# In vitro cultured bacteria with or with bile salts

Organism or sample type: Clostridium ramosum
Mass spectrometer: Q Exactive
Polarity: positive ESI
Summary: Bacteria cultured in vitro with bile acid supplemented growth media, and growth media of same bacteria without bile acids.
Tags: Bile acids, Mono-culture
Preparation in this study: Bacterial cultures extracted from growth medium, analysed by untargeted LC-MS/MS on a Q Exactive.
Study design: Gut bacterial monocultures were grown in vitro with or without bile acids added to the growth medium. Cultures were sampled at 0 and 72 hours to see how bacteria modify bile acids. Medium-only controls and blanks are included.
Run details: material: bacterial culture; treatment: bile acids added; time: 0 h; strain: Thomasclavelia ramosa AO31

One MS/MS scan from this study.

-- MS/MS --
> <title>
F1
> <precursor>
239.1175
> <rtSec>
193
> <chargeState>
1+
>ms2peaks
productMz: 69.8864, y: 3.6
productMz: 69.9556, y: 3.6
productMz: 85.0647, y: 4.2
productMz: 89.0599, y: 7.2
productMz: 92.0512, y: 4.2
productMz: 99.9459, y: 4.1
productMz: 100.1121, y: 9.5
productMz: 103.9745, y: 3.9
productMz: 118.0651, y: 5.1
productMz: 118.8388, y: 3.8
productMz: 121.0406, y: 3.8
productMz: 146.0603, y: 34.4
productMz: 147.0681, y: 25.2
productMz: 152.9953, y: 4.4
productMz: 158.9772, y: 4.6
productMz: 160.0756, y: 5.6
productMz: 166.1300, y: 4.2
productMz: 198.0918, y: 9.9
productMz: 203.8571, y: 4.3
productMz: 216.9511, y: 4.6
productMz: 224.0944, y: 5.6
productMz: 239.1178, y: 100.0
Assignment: Composition C15H15N2O+; not identified further.
Assigned peaks: 85.0647 = C5H9O+; 118.0651 = C8H8N+; 121.0406 = C6H5N2O+; 146.0603 = C9H8NO+; 147.0681 = C9H9NO+•; 160.0756 = C10H10NO+; 198.0918 = C13H12NO+; 224.0944 = C14H12N2O+•; 239.1178 = C15H15N2O+ precursor
Chance of each structure for C15H14N2O [M+H]+: 0.13 4,6-dimethyl-2-phenyl-1H-indazol-3-one, Cc1cc(C)c2c(=O)n(-c3ccccc3)[nH]c2c1; 0.87 none of these
